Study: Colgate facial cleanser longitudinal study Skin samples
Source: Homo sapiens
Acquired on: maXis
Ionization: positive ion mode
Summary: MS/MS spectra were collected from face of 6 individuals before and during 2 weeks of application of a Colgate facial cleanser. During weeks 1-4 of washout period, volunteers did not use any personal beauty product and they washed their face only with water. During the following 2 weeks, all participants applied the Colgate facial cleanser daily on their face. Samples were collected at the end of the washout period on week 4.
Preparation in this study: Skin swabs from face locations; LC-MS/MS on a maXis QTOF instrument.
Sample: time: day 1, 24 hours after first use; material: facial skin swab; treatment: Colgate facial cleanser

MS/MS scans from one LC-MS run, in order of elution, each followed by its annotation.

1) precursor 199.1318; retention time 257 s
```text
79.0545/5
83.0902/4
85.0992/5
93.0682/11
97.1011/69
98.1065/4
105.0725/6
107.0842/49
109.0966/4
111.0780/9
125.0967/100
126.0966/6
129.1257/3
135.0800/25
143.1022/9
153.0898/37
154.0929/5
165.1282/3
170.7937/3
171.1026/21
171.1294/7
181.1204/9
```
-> The ion is C11H19O3+. (p = 1.00)

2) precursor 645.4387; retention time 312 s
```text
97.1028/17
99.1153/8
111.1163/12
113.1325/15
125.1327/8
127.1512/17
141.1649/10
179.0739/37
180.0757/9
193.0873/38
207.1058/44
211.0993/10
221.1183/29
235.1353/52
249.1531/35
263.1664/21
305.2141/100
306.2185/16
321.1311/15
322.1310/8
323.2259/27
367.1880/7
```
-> Fragments: 305.2141 C16H33O3S+, 249.1531 C12H25O3S+, 235.1353 C11H23O3S+, 207.1058 C9H19O3S+, 193.0873 C8H17O3S+, 179.0739 C7H15O3S+. The ion is C32H69O8S2+. (p = 0.95)

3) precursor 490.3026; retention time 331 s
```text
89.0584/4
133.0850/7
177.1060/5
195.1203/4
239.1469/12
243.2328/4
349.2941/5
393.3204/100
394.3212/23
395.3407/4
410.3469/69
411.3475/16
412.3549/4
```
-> Likely formula C21H44O9S ([M+NH4]+, ion C21H48NO9S+). (p = 0.94).
Chance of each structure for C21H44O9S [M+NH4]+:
- 17% CCCCCCCCCCCOCCOCCOCCOCCOCCOS(=O)(=O)O (in silico)
- 83% other

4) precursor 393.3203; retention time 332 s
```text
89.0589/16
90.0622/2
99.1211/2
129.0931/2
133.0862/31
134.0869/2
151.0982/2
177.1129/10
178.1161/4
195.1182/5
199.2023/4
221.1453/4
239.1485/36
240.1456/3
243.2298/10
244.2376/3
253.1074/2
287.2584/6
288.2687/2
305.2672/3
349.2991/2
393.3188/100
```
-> Likely formula C21H44O6 ([M+H]+, ion C21H45O6+). (p = 0.92).
Chance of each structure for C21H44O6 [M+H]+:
- 36% 2-[2-[2-[2-(2-undecoxyethoxy)ethoxy]ethoxy]ethoxy]ethanol, CCCCCCCCCCCOCCOCCOCCOCCOCCO
- 6% CCCCCCCC(C)CCOCCOCCOCCOCCOCCO
- 4% CCCCCCC(C)CCCOCCOCCOCCOCCOCCO
- 54% other

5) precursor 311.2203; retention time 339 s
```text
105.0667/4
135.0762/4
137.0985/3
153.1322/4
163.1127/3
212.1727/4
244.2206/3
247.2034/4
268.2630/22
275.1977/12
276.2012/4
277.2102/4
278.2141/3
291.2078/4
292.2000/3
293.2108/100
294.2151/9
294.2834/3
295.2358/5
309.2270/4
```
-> Fragments: 293.2108 C18H29O3+, 275.1977 C18H27O2+. Likely formula C18H30O4 ([M+H]+, ion C18H31O4+). (p = 0.96)

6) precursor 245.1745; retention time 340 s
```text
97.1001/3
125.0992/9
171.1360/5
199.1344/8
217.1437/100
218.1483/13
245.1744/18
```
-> Level 3: C13H24O4 | [M+H]+ | Diethyl azelate or isomer | CCOC(=O)CCCCCCCC(=O)OCC

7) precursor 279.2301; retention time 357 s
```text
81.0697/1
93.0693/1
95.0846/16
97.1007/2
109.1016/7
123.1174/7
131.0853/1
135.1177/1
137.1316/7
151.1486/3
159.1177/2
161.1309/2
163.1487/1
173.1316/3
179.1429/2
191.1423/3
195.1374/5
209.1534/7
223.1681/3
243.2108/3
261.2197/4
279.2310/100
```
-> Tentative: FA 18:3 (C18H30O2, [M+H]+).

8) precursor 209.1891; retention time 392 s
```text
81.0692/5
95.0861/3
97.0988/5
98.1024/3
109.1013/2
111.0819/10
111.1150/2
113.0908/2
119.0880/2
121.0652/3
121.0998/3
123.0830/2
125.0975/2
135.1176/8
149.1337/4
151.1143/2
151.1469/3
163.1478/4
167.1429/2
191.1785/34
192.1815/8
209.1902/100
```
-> The ion is C14H25O+. (p = 1.00)

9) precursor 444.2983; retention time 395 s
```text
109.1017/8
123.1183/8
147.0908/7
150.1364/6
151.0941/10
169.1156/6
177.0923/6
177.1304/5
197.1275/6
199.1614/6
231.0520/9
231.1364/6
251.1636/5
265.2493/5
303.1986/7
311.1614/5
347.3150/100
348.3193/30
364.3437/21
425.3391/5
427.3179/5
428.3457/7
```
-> The ion is C20H46NO7S+. Another ion of the same compound would help confirm this. (p = 0.93)

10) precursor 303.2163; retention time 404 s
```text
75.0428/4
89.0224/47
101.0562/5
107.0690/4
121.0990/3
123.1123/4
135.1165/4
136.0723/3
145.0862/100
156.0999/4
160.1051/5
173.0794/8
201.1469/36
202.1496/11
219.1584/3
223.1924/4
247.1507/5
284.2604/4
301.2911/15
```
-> Assigned ions: 201.1469 C11H21O3+, 145.0862 C7H13O3+, 89.0224 C3H5O3+. Likely formula C16H30O5 ([M+H]+, ion C16H31O5+). Class: Fatty Acyls. (p = 0.95).
Chance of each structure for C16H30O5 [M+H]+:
- 50% dibutyl 2-butoxybutanedioate, CCCCOC(=O)CC(OCCCC)C(=O)OCCCC
- 15% bis(2-methylpropyl) 2-(2-methylpropoxy)butanedioate, CC(C)COC(=O)CC(OCC(C)C)C(=O)OCC(C)C
- 35% other

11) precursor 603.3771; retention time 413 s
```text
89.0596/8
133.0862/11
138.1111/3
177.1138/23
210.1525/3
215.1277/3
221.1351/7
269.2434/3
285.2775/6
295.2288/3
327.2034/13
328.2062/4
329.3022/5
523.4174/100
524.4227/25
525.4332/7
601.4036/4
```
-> Likely formula C28H58O11S ([M+H]+, ion C28H59O11S+). (p = 0.94).
Chance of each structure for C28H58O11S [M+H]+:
- 52% CCCCCCCCCCCCCCOCCOCCOCCOCCOCCOCCOCCOS(=O)(=O)O
- 48% other

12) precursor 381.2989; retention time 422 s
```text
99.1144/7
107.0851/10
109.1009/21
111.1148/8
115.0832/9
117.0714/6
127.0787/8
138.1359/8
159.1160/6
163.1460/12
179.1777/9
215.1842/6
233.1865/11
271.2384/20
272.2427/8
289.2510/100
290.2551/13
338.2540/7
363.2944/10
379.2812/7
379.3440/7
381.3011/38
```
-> Fragments: 289.2510 C20H33O+, 179.1777 C13H23+, 159.1160 C12H15+, 109.1009 C8H13+, 107.0851 C8H11+. The ion is C23H41O4+. (p = 0.97)

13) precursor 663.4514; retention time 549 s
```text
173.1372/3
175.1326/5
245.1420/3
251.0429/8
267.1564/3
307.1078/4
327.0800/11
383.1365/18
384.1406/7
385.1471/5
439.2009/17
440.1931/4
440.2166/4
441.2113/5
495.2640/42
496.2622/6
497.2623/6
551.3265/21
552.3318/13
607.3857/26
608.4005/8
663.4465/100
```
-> Fragments: 607.3857 C38H56O4P+, 551.3265 C34H48O4P+, 495.2640 C30H40O4P+, 383.1365 C22H24O4P+. The ion is C42H64O4P+. (p = 1.00)

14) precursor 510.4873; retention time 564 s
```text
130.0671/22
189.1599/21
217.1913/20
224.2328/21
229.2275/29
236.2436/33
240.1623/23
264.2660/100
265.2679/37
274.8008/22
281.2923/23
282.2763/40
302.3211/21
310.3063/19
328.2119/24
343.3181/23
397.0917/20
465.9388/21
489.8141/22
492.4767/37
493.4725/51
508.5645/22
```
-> Head-group and chain ions give ceramide: Cer 18:1;O2/14:0, C32H63NO3, [M+H]+.

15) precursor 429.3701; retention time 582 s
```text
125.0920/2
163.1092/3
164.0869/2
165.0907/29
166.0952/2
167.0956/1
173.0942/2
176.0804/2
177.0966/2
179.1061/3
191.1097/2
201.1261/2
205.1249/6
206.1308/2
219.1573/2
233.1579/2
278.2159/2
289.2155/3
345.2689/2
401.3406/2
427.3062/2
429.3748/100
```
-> The ion is C29H49O2+. (p = 0.92)
